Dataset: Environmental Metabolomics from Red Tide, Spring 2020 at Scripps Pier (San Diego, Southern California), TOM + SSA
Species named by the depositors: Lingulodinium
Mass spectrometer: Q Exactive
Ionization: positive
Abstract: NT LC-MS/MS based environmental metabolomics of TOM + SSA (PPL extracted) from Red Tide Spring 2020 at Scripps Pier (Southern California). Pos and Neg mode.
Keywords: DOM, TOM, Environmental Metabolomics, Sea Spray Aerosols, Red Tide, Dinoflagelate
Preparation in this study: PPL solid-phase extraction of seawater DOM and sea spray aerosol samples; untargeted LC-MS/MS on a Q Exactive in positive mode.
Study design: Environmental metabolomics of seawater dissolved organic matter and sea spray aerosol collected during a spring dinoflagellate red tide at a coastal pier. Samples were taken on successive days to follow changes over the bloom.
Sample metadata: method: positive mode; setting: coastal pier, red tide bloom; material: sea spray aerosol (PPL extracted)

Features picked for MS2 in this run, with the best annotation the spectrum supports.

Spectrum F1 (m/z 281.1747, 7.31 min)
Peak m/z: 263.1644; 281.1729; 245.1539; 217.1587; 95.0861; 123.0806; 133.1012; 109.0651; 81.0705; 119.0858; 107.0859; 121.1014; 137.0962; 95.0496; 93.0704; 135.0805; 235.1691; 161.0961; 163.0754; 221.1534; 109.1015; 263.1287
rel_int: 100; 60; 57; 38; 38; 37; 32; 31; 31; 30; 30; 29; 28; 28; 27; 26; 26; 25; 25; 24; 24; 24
Unassigned.

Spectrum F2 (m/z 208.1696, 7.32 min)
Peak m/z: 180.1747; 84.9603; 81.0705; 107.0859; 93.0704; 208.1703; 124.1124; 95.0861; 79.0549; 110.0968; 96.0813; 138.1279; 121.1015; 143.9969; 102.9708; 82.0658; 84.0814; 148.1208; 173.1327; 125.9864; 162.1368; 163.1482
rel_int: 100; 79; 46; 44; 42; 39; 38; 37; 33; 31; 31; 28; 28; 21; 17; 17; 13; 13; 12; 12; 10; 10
Ion formula C13H22NO+; adduct and structure open. Confidence 0.99.
Peaks: m/z 79.0549 C6H7+ | m/z 81.0705 C6H9+ | m/z 82.0658 C5H8N+ | m/z 84.0814 C5H10N+ | m/z 93.0704 C7H9+ | m/z 95.0861 C7H11+ | m/z 96.0813 C6H10N+ | m/z 107.0859 C8H11+ | m/z 110.0968 C7H12N+ (C6H10O lost) | m/z 124.1124 C8H14N+ (C5H8O lost) | m/z 138.1279 C9H16N+ (C4H6O lost) | m/z 163.1482 C12H19+ (CH3NO lost) | m/z 173.1327 C13H17+ (H2O + NH3 lost) | m/z 180.1747 C12H22N+ (CO lost) | m/z 208.1703 C13H22NO+ (precursor)

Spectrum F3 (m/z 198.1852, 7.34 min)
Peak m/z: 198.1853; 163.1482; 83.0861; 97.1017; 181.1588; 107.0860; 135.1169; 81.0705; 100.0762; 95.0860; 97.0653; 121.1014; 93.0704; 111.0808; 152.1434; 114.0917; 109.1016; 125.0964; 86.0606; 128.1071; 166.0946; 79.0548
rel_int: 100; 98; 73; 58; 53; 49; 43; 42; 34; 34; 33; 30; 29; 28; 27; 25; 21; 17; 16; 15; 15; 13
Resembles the [M+H-H2O]+ spectrum of 3-hydroxylauric acid (CCCCCCCCCC(O)CC(=O)O, m/z 199.1693); the precursor differs by +HN -O. Ion formula C12H24NO+. Reads as O replaced by NH (such as acid to amide). The link is tentative.
Peaks: m/z 79.0548 C6H7+ | m/z 81.0705 C6H9+ | m/z 83.0861 C6H11+ | m/z 86.0606 C4H8NO+ | m/z 93.0704 C7H9+ | m/z 95.0860 C7H11+ | m/z 97.0653 C6H9O+ | m/z 97.1017 C7H13+ | m/z 100.0762 C5H10NO+ (C7H14 lost) | m/z 107.0860 C8H11+ (C4H13NO lost) | m/z 109.1016 C8H13+ (C4H11NO lost) | m/z 111.0808 C7H11O+ (C5H13N lost) | m/z 114.0917 C6H12NO+ (C6H12 lost) | m/z 125.0964 C8H13O+ (C4H11N lost) | m/z 128.1071 C7H14NO+ (C5H10 lost) | m/z 135.1169 C10H15+ (C2H9NO lost) | m/z 163.1482 C12H19+ (H2O + NH3 lost) | m/z 181.1588 C12H21O+ (NH3 lost) | m/z 198.1853 C12H24NO+ (precursor)

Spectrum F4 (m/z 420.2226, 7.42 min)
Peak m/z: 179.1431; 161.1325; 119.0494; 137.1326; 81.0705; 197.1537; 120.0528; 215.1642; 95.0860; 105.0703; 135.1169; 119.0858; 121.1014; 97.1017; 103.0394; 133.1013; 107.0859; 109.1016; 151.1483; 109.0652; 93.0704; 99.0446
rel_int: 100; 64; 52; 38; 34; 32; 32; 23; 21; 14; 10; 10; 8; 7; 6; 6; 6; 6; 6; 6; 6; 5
Likely formula C19H30O9 ([M+NH4]+, ion C19H34NO9+). Confidence 0.77.
Peaks: m/z 81.0705 C6H9+ | m/z 93.0704 C7H9+ | m/z 95.0860 C7H11+ | m/z 97.1017 C7H13+ | m/z 99.0446 C5H7O2+ | m/z 103.0394 C4H7O3+ | m/z 105.0703 C8H9+ | m/z 107.0859 C8H11+ | m/z 109.0652 C7H9O+ | m/z 109.1016 C8H13+ | m/z 119.0494 C8H7O+ | m/z 119.0858 C9H11+ | m/z 135.1169 C10H15+ | m/z 137.1326 C10H17+ | m/z 151.1483 C11H19+ | m/z 161.1325 C12H17+ | m/z 179.1431 C12H19O+ | m/z 197.1537 C12H21O2+ | m/z 215.1642 C12H23O3+

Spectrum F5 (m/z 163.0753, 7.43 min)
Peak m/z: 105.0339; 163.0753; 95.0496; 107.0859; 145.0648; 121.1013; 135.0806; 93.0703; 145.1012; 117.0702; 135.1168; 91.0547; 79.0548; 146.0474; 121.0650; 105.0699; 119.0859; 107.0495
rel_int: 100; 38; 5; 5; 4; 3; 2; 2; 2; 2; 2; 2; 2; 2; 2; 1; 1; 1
Ion formula C10H11O2+; adduct and structure open. Confidence 1.00.
Peaks: m/z 95.0496 C6H7O+ (C4H4O lost) | m/z 105.0339 C7H5O+ (C3H6O lost) | m/z 107.0859 C8H11+ (C2O2 lost) | m/z 163.0753 C10H11O2+ (precursor)

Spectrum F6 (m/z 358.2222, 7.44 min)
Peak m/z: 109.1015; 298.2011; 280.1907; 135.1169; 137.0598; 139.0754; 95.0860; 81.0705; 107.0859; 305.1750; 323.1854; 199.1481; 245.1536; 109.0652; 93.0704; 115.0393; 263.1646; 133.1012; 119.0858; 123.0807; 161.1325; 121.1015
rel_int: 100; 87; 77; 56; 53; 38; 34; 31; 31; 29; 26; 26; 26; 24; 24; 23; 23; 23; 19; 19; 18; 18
Ion formula C18H32NO6+; adduct and structure open. Confidence 0.97.
Peaks: m/z 81.0705 C6H9+ | m/z 93.0704 C7H9+ | m/z 95.0860 C7H11+ | m/z 107.0859 C8H11+ | m/z 109.0652 C7H9O+ | m/z 109.1015 C8H13+ | m/z 115.0393 C5H7O3+ | m/z 119.0858 C9H11+ | m/z 135.1169 C10H15+ | m/z 137.0598 C8H9O2+ | m/z 139.0754 C8H11O2+ | m/z 161.1325 C12H17+ | m/z 199.1481 C15H19+ | m/z 245.1536 C16H21O2+ | m/z 263.1646 C16H23O3+ (C2H9NO3 lost) | m/z 280.1907 C16H26NO3+ (C2H6O3 lost) | m/z 298.2011 C16H28NO4+ (C2H4O2 lost) | m/z 305.1750 C18H25O4+ (2 H2O + NH3 lost) | m/z 323.1854 C18H27O5+ (H2O + NH3 lost)

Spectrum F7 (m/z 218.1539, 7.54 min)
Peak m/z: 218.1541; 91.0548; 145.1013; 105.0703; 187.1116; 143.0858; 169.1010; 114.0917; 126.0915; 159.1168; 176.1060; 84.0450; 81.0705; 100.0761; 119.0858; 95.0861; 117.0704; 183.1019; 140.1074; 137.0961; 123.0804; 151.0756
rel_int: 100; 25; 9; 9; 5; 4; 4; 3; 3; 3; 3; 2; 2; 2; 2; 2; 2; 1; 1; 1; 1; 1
Ion formula C14H20NO+; adduct and structure open. Confidence 1.00.
Peaks: m/z 81.0705 C6H9+ | m/z 84.0450 C4H6NO+ | m/z 91.0548 C7H7+ | m/z 95.0861 C7H11+ | m/z 100.0761 C5H10NO+ | m/z 105.0703 C8H9+ | m/z 114.0917 C6H12NO+ | m/z 117.0704 C9H9+ | m/z 119.0858 C9H11+ (C5H9NO lost) | m/z 126.0915 C7H12NO+ (C7H8 lost) | m/z 140.1074 C8H14NO+ (C6H6 lost) | m/z 143.0858 C11H11+ (C3H9NO lost) | m/z 145.1013 C11H13+ (C3H7NO lost) | m/z 159.1168 C12H15+ (C2H5NO lost) | m/z 169.1010 C13H13+ (CH7NO lost) | m/z 187.1116 C13H15O+ (CH5N lost) | m/z 218.1541 C14H20NO+ (precursor)

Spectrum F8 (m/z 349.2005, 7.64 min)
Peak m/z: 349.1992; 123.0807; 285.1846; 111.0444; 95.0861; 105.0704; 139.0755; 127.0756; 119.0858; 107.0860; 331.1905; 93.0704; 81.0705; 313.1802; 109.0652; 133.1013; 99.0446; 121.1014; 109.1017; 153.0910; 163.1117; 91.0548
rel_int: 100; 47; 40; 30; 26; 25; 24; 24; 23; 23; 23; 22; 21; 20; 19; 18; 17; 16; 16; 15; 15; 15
No annotation.

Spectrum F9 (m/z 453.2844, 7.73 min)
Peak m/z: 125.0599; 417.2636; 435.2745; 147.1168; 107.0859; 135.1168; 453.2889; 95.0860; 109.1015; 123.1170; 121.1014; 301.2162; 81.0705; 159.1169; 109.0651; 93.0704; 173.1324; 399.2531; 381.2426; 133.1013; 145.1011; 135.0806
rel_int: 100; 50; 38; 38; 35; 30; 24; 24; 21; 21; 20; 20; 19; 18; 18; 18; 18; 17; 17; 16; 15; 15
Ion formula C25H41O7+; adduct and structure open. Confidence 0.96.
Peaks: m/z 81.0705 C6H9+ | m/z 93.0704 C7H9+ | m/z 95.0860 C7H11+ | m/z 107.0859 C8H11+ | m/z 109.0651 C7H9O+ | m/z 109.1015 C8H13+ | m/z 123.1170 C9H15+ | m/z 125.0599 C7H9O2+ | m/z 135.1168 C10H15+ | m/z 145.1011 C11H13+ | m/z 147.1168 C11H15+ | m/z 159.1169 C12H15+ | m/z 173.1324 C13H17+ | m/z 301.2162 C20H29O2+ | m/z 381.2426 C25H33O3+ (H8O4 lost) | m/z 399.2531 C25H35O4+ (3 H2O lost) | m/z 417.2636 C25H37O5+ (2 H2O lost) | m/z 435.2745 C25H39O6+ (H2O lost) | m/z 453.2889 C25H41O7+ (precursor)

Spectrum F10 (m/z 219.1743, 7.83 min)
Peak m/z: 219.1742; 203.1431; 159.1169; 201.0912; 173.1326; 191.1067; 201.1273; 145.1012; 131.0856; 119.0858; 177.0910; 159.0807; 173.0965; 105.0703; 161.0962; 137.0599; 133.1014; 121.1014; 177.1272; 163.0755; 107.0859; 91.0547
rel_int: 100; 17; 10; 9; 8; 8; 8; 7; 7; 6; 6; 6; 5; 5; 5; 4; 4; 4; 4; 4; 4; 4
Ion formula C15H23O+; adduct and structure open. Confidence 1.00.
Peaks: m/z 91.0547 C7H7+ | m/z 105.0703 C8H9+ | m/z 107.0859 C8H11+ | m/z 119.0858 C9H11+ | m/z 131.0856 C10H11+ (C5H12O lost) | m/z 145.1012 C11H13+ (C4H10O lost) | m/z 159.1169 C12H15+ (C3H8O lost) | m/z 161.0962 C11H13O+ (C4H10 lost) | m/z 173.1326 C13H17+ (C2H6O lost) | m/z 177.1272 C12H17O+ (C3H6 lost) | m/z 203.1431 C14H19O+ (CH4 lost) | m/z 219.1742 C15H23O+ (precursor)

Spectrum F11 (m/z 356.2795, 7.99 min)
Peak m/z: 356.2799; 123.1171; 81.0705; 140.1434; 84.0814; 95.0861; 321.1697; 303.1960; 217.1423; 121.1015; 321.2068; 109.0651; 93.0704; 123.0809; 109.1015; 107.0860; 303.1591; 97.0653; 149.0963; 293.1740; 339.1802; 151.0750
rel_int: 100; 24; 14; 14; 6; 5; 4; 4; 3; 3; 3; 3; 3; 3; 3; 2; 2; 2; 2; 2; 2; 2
Likely formula C20H37NO4 ([M+H]+, ion C20H38NO4+). Confidence 0.91.
Peaks: m/z 81.0705 C6H9+ | m/z 84.0814 C5H10N+ | m/z 93.0704 C7H9+ | m/z 95.0861 C7H11+ | m/z 97.0653 C6H9O+ | m/z 107.0860 C8H11+ | m/z 109.0651 C7H9O+ | m/z 109.1015 C8H13+ | m/z 123.1171 C9H15+ | m/z 140.1434 C9H18N+ | m/z 151.0750 C9H11O2+ | m/z 356.2799 C20H38NO4+ (precursor)

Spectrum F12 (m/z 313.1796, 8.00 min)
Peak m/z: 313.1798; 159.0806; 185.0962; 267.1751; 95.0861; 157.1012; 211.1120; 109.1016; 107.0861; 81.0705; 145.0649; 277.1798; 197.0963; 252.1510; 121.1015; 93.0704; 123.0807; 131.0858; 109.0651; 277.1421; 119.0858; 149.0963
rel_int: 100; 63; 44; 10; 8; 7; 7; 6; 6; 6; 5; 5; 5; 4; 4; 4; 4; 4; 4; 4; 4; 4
Ion formula C20H25O3+; adduct and structure open. Confidence 0.99.
Peaks: m/z 81.0705 C6H9+ | m/z 93.0704 C7H9+ | m/z 95.0861 C7H11+ | m/z 107.0861 C8H11+ | m/z 109.0651 C7H9O+ | m/z 109.1016 C8H13+ | m/z 119.0858 C9H11+ | m/z 131.0858 C10H11+ | m/z 145.0649 C10H9O+ | m/z 157.1012 C12H13+ | m/z 159.0806 C11H11O+ | m/z 185.0962 C13H13O+ | m/z 197.0963 C14H13O+ | m/z 211.1120 C15H15O+ | m/z 267.1751 C19H23O+ (CH2O2 lost) | m/z 313.1798 C20H25O3+ (precursor)

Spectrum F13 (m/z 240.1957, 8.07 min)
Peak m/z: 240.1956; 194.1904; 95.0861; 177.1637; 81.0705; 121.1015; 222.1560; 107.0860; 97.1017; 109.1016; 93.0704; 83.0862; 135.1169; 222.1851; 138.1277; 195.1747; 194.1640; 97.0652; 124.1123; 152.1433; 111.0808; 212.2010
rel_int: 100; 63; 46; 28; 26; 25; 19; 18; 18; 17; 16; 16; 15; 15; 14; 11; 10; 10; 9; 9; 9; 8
Ion formula C14H26NO2+; adduct and structure open. Confidence 1.00.
Peaks: m/z 81.0705 C6H9+ | m/z 83.0862 C6H11+ | m/z 93.0704 C7H9+ | m/z 95.0861 C7H11+ | m/z 97.0652 C6H9O+ | m/z 97.1017 C7H13+ | m/z 107.0860 C8H11+ | m/z 109.1016 C8H13+ | m/z 111.0808 C7H11O+ | m/z 124.1123 C8H14N+ | m/z 135.1169 C10H15+ | m/z 138.1277 C9H16N+ | m/z 152.1433 C10H18N+ (C4H8O2 lost) | m/z 177.1637 C13H21+ (CH5NO2 lost) | m/z 194.1904 C13H24N+ (CH2O2 lost) | m/z 195.1747 C13H23O+ (CH3NO lost) | m/z 212.2010 C13H26NO+ (CO lost) | m/z 222.1851 C14H24NO+ (H2O lost) | m/z 240.1956 C14H26NO2+ (precursor)
Possible structures (probability): 14-amino-14-oxotetradecanoic acid, NC(=O)CCCCCCCCCCCCC(=O)O as [M+H-H2O]+ (in silico) 0.11 | azacyclopentadecane-2,15-dione, O=C1CCCCCCCCCCCCC(=O)N1 as [M+H]+ 0.09 | 13-cyanotridecanoic acid, N#CCCCCCCCCCCCCC(=O)O as [M+H]+ 0.05 | not listed 0.75

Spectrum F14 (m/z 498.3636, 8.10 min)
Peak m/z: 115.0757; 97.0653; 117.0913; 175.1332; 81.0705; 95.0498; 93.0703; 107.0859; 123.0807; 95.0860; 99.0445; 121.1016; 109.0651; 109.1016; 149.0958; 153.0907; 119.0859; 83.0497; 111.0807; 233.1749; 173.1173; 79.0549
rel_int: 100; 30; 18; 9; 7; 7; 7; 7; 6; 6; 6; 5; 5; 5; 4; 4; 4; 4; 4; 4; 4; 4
Likely formula C24H48O9 ([M+NH4]+, ion C24H52NO9+). Confidence 0.90.
Peaks: m/z 81.0705 C6H9+ | m/z 83.0497 C5H7O+ | m/z 93.0703 C7H9+ | m/z 95.0498 C6H7O+ | m/z 95.0860 C7H11+ | m/z 97.0653 C6H9O+ | m/z 99.0445 C5H7O2+ | m/z 107.0859 C8H11+ | m/z 109.0651 C7H9O+ | m/z 109.1016 C8H13+ | m/z 111.0807 C7H11O+ | m/z 115.0757 C6H11O2+ | m/z 117.0913 C6H13O2+ | m/z 119.0859 C9H11+ | m/z 153.0907 C9H13O2+ | m/z 175.1332 C9H19O3+

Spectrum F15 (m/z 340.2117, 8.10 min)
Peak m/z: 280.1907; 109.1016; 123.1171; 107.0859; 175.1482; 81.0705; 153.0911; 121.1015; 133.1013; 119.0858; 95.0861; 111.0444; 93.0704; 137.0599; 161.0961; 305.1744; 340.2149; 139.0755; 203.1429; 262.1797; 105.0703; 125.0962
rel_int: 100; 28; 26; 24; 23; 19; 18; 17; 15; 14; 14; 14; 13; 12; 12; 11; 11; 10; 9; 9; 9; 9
Ion formula C18H30NO5+; adduct and structure open. Confidence 0.96.
Peaks: m/z 81.0705 C6H9+ | m/z 93.0704 C7H9+ | m/z 95.0861 C7H11+ | m/z 105.0703 C8H9+ | m/z 107.0859 C8H11+ | m/z 109.1016 C8H13+ | m/z 111.0444 C6H7O2+ | m/z 119.0858 C9H11+ | m/z 123.1171 C9H15+ | m/z 125.0962 C8H13O+ | m/z 137.0599 C8H9O2+ | m/z 139.0755 C8H11O2+ | m/z 153.0911 C9H13O2+ | m/z 161.0961 C11H13O+ | m/z 175.1482 C13H19+ | m/z 203.1429 C14H19O+ | m/z 280.1907 C16H26NO3+ (C2H4O2 lost) | m/z 305.1744 C18H25O4+ (H2O + NH3 lost) | m/z 340.2149 C18H30NO5+ (precursor)

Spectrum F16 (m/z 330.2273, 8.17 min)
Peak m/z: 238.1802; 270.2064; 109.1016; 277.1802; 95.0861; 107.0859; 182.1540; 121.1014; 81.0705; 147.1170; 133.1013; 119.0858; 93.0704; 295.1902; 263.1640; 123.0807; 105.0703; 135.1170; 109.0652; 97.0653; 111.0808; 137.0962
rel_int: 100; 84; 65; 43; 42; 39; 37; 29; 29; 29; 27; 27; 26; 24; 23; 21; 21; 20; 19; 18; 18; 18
Ion formula C17H32NO5+; adduct and structure open. Confidence 0.99.
Peaks: m/z 81.0705 C6H9+ | m/z 93.0704 C7H9+ | m/z 95.0861 C7H11+ | m/z 97.0653 C6H9O+ | m/z 105.0703 C8H9+ | m/z 107.0859 C8H11+ | m/z 109.0652 C7H9O+ | m/z 109.1016 C8H13+ | m/z 111.0808 C7H11O+ | m/z 119.0858 C9H11+ | m/z 135.1170 C10H15+ | m/z 147.1170 C11H15+ | m/z 182.1540 C11H20NO+ | m/z 238.1802 C14H24NO2+ (C3H8O3 lost) | m/z 263.1640 C16H23O3+ (CH9NO2 lost) | m/z 270.2064 C15H28NO3+ (C2H4O2 lost) | m/z 277.1802 C17H25O3+ (2 H2O + NH3 lost) | m/z 295.1902 C17H27O4+ (H2O + NH3 lost)

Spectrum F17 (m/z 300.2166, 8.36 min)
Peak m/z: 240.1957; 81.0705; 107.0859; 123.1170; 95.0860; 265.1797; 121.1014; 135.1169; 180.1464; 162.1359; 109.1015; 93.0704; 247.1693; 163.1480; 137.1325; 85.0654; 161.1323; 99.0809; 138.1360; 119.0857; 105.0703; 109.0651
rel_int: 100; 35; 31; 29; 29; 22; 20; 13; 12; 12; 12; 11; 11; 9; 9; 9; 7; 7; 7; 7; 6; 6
Ion formula C16H30NO4+; adduct and structure open. Confidence 1.00.
Peaks: m/z 81.0705 C6H9+ | m/z 85.0654 C5H9O+ | m/z 93.0704 C7H9+ | m/z 95.0860 C7H11+ | m/z 99.0809 C6H11O+ | m/z 105.0703 C8H9+ | m/z 107.0859 C8H11+ | m/z 109.0651 C7H9O+ | m/z 109.1015 C8H13+ | m/z 119.0857 C9H11+ | m/z 123.1170 C9H15+ | m/z 135.1169 C10H15+ | m/z 137.1325 C10H17+ | m/z 161.1323 C12H17+ | m/z 163.1480 C12H19+ | m/z 240.1957 C14H26NO2+ (C2H4O2 lost) | m/z 247.1693 C16H23O2+ (2 H2O + NH3 lost) | m/z 265.1797 C16H25O3+ (H2O + NH3 lost)

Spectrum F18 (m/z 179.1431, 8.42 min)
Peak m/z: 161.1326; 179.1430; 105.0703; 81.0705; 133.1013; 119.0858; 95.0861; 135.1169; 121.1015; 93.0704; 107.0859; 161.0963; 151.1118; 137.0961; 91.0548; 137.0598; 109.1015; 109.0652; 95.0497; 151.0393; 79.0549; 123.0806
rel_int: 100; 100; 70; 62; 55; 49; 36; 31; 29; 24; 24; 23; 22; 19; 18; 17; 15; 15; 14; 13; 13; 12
Ion formula C12H19O+; adduct and structure open. Confidence 1.00.
Peaks: m/z 79.0549 C6H7+ | m/z 81.0705 C6H9+ (C6H10O lost) | m/z 91.0548 C7H7+ (C5H12O lost) | m/z 93.0704 C7H9+ (C5H10O lost) | m/z 95.0497 C6H7O+ (C6H12 lost) | m/z 95.0861 C7H11+ (C5H8O lost) | m/z 105.0703 C8H9+ (C4H10O lost) | m/z 107.0859 C8H11+ (C4H8O lost) | m/z 109.0652 C7H9O+ (C5H10 lost) | m/z 109.1015 C8H13+ (C4H6O lost) | m/z 119.0858 C9H11+ (C3H8O lost) | m/z 135.1169 C10H15+ (C2H4O lost) | m/z 151.1118 C10H15O+ (C2H4 lost) | m/z 161.1326 C12H17+ (H2O lost) | m/z 179.1430 C12H19O+ (precursor)

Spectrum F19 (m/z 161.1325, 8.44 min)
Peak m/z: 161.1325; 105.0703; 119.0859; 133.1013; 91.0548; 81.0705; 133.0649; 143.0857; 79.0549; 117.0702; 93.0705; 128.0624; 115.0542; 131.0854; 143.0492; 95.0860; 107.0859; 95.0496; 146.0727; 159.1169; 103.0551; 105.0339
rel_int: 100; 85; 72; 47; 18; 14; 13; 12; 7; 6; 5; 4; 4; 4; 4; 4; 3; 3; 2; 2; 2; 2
Ion formula C12H17+; adduct and structure open. Confidence 1.00. Possibly an in-source product of F18.
Peaks: m/z 79.0549 C6H7+ (C6H10 lost) | m/z 81.0705 C6H9+ (C6H8 lost) | m/z 91.0548 C7H7+ (C5H10 lost) | m/z 93.0705 C7H9+ (C5H8 lost) | m/z 95.0860 C7H11+ (C5H6 lost) | m/z 105.0703 C8H9+ (C4H8 lost) | m/z 117.0702 C9H9+ (C3H8 lost) | m/z 119.0859 C9H11+ (C3H6 lost) | m/z 131.0854 C10H11+ (C2H6 lost) | m/z 161.1325 C12H17+ (precursor)

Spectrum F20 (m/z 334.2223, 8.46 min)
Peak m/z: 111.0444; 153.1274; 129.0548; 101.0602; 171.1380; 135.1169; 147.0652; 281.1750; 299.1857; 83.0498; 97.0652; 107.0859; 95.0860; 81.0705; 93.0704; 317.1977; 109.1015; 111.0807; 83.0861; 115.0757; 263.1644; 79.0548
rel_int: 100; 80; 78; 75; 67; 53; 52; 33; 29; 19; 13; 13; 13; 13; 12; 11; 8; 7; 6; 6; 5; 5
Likely formula C16H28O6 ([M+NH4]+, ion C16H32NO6+). Confidence 0.98.
Peaks: m/z 79.0548 C6H7+ | m/z 81.0705 C6H9+ | m/z 83.0498 C5H7O+ | m/z 83.0861 C6H11+ | m/z 93.0704 C7H9+ | m/z 95.0860 C7H11+ | m/z 97.0652 C6H9O+ | m/z 101.0602 C5H9O2+ | m/z 107.0859 C8H11+ | m/z 109.1015 C8H13+ | m/z 111.0444 C6H7O2+ | m/z 111.0807 C7H11O+ | m/z 115.0757 C6H11O2+ | m/z 129.0548 C6H9O3+ | m/z 135.1169 C10H15+ | m/z 147.0652 C6H11O4+ | m/z 153.1274 C10H17O+ | m/z 171.1380 C10H19O2+ | m/z 263.1644 C16H23O3+ (H9NO3 lost) | m/z 281.1750 C16H25O4+ (2 H2O + NH3 lost) | m/z 299.1857 C16H27O5+ (H2O + NH3 lost) | m/z 317.1977 C16H29O6+ (NH3 lost)
Possible structures for C16H28O6 [M+NH4]+ (probability): O=C(O)CCCCCCCCCOC(=O)CCCCC(=O)O (in silico) 0.17 | not listed 0.83
